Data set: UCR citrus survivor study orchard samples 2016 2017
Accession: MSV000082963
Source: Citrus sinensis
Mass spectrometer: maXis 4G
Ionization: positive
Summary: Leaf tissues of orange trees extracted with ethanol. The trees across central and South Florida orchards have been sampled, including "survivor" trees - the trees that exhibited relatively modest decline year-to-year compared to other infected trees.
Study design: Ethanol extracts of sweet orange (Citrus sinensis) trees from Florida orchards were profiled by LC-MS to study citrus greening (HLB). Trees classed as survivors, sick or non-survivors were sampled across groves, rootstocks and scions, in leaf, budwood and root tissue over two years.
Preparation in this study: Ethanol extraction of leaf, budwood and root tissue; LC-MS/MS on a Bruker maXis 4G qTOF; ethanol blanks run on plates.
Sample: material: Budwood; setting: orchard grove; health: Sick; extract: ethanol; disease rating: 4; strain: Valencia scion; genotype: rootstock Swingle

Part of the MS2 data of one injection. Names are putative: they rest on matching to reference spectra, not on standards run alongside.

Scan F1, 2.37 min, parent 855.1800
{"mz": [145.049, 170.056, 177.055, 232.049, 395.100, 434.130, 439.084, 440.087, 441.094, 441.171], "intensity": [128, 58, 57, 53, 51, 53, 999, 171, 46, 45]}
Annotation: Ion C34H40NaO24+, likely [2M+Na]+ of C17H20O12; structure open. Another ion of the same compound would help confirm this.
Peaks:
395.100: C18H19O10+
177.055: C10H9O3+
145.049: C6H9O4+

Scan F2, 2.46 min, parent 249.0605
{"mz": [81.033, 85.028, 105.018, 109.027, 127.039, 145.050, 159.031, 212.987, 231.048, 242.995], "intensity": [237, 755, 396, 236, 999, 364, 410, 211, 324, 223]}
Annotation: The ion is C9H13O8+.
Peaks:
231.048: C9H11O7+ (loss of H2O)
145.050: C6H9O4+
127.039: C6H7O3+
105.018: C3H5O4+
85.028: C4H5O2+
81.033: C5H5O+

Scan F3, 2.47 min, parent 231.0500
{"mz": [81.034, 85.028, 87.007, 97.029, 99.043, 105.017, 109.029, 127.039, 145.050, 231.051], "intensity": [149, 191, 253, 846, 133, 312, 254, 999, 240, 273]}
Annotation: The ion is C9H11O7+. May be an in-source fragment.
Peaks:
231.051: C9H11O7+ precursor
145.050: C6H9O4+ (loss of C3H2O3)
127.039: C6H7O3+
109.029: C6H5O2+
105.017: C3H5O4+
99.043: C5H7O2+
97.029: C5H5O2+
87.007: C3H3O3+
85.028: C4H5O2+
81.034: C5H5O+

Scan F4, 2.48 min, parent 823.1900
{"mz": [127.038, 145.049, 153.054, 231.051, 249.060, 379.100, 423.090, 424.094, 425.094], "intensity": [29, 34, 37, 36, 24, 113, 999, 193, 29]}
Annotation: The ion is C34H40NaO22+.

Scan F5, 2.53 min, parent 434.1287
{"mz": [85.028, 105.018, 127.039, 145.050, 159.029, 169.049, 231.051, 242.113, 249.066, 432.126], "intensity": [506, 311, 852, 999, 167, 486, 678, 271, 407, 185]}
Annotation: Ion C17H24NO12+, likely [M+NH4]+ of C17H20O12; structure open.
Peaks:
231.051: C9H11O7+
169.049: C8H9O4+
159.029: C6H7O5+
145.050: C6H9O4+
127.039: C6H7O3+
105.018: C3H5O4+
85.028: C4H5O2+

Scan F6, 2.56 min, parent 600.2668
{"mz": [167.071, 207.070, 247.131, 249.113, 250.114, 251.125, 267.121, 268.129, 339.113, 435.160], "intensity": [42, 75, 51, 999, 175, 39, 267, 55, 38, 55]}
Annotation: Level 3: C28H38O13 | [M+NH4]+ | Lyoniresinol 9'-glucoside or isomer | COc1cc(C2c3c(cc(OC)c(O)c3OC)CC(CO)C2COC2OC(CO)C(O)C(O)C2O)cc(OC)c1O Alternative with the same formula: COc1cc(C2c3cc(OC)c(OC4OC(CO)C(O)C(O)C4O)c(OC)c3CC(CO)C2CO)cc(OC)c1O. Belongs to Lignans, neolignans and related compounds > Lignan glycosides.
Peaks:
267.121: C14H19O5+
249.113: C14H17O4+
167.071: C9H11O3+

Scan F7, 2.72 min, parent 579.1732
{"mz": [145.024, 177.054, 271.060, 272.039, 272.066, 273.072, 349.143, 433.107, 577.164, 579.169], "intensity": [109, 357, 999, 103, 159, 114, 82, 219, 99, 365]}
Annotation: The ion is C27H31O14+. Likely class: Flavonoids.
Peaks:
349.143: C22H21O4+
271.060: C15H11O5+
177.054: C10H9O3+

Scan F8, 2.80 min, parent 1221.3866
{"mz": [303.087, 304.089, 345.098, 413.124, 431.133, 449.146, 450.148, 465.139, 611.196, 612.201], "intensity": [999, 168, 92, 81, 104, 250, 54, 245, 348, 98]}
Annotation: The ion is C56H69O30+. Likely class: Flavonoids.
Structure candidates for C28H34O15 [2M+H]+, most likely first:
Hesperidin, COc1ccc(C2CC(=O)c3c(O)cc(OC4OC(COC5OC(C)C(O)C(O)C5O)C(O)C(O)C4O)cc3O2)cc1O 30%
Neohesperidin, COc1ccc(C2CC(=O)c3c(O)cc(OC4OC(CO)C(O)C(O)C4OC4OC(C)C(O)C(O)C4O)cc3O2)cc1O 15%
Clematin, COc1cc(C2CC(=O)c3c(O)cc(OC4OC(COC5OC(C)C(O)C(O)C5O)C(O)C(O)C4O)cc3O2)ccc1O 4%
something else 51%
Peaks:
465.139: C22H25O11+
449.146: C22H25O10+
431.133: C22H23O9+
413.124: C22H21O8+
345.098: C18H17O7+
303.087: C16H15O6+

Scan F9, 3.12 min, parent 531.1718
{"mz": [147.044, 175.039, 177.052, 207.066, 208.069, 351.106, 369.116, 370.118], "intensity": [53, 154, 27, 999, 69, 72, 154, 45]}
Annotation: The ion is C23H31O14+. Likely class: Cinnamic acids and derivatives.
Peaks:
369.116: C17H21O9+
351.106: C17H19O8+
207.066: C11H11O4+
175.039: C10H7O3+
147.044: C9H7O2+

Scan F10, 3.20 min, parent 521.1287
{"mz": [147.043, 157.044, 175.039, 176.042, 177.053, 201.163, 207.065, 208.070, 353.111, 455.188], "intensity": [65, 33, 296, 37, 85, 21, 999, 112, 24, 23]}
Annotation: The ion is C24H25O13+.
Peaks:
207.065: C11H11O4+
175.039: C10H7O3+
147.043: C9H7O2+

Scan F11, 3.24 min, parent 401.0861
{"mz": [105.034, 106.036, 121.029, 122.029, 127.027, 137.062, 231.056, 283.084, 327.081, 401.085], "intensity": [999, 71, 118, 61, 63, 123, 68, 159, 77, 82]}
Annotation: The ion is C20H17O9+. Another ion of the same compound would help confirm this.
Peaks:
401.085: C20H17O9+ precursor
121.029: C7H5O2+
105.034: C7H5O+

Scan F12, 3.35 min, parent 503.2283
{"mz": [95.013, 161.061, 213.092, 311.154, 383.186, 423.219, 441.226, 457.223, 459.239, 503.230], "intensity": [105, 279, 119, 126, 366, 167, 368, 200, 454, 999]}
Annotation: Ion C27H35O9+, likely [M+H]+ of C27H34O9; structure open.
Peaks:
503.230: C27H35O9+ precursor
459.239: C26H35O7+ (loss of CO2)
457.223: C26H33O7+ (loss of CH2O2)
441.226: C26H33O6+ (loss of CH2O3)
423.219: C26H31O5+ (loss of CH4O4)
383.186: C23H27O5+
213.092: C14H13O2+
161.061: C10H9O2+
95.013: C5H3O2+

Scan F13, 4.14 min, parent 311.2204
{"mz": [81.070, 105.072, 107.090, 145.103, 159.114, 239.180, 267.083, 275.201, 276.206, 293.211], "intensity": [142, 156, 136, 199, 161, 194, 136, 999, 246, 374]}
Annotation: The ion is C18H31O4+.
Peaks:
293.211: C18H29O3+ (loss of H2O)
275.201: C18H27O2+ (loss of 2 H2O)
239.180: C18H23+ (loss of H8O4)
81.070: C6H9+

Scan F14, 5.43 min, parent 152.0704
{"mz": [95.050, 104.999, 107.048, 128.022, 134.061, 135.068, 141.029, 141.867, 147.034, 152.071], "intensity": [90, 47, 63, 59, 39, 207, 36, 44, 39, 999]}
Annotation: Ion C8H10NO2+, likely [M+H]+ of C8H9NO2; structure open.
Structure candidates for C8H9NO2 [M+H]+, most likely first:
CC1=CC(=NO)C(C)=CC1=O 17%
CC1=C(C)C(=NO)C=CC1=O 17%
something else 66%
Peaks:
152.071: C8H10NO2+ precursor
134.061: C8H8NO+ (loss of H2O)
107.048: C7H7O+ (loss of CH3NO)
95.050: C6H7O+ (loss of C2H3NO)

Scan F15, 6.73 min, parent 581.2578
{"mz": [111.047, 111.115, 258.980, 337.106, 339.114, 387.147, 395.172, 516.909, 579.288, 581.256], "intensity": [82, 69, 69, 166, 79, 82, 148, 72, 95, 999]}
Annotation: Unassigned.

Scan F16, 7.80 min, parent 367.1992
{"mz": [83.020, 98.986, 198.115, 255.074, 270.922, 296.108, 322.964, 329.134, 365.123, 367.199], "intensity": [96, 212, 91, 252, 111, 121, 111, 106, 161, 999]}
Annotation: No confident match or formula.

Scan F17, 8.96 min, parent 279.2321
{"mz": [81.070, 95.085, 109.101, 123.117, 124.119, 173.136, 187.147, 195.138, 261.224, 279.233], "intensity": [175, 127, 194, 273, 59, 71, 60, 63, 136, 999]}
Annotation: The ion is C18H31O2+.
Peaks:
279.233: C18H31O2+ precursor
261.224: C18H29O+ (loss of H2O)
195.138: C12H19O2+ (loss of C6H12)
123.117: C9H15+
109.101: C8H13+
95.085: C7H11+
81.070: C6H9+

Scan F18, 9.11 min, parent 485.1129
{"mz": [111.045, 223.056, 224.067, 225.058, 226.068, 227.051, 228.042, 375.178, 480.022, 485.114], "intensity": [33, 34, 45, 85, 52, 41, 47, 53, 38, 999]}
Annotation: The ion is C23H21F3N2NaO3S+. Another ion of the same compound would help confirm this.
Peaks:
485.114: C23H21F3N2NaO3S+ precursor
225.058: C11H13O3S+

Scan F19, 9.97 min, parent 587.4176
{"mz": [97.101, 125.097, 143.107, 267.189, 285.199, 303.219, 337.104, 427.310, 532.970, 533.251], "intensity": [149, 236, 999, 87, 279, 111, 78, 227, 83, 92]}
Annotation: No annotation.

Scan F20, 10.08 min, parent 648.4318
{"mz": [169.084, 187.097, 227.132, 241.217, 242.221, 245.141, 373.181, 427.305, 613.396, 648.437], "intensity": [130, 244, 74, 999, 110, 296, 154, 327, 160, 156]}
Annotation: The ion is C33H62NO11+. Another ion of the same compound would help confirm this.
Peaks:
648.437: C33H62NO11+ precursor
613.396: C33H57O10+ (loss of H2O + NH3)
427.305: C24H43O6+
241.217: C15H29O2+
187.097: C9H15O4+
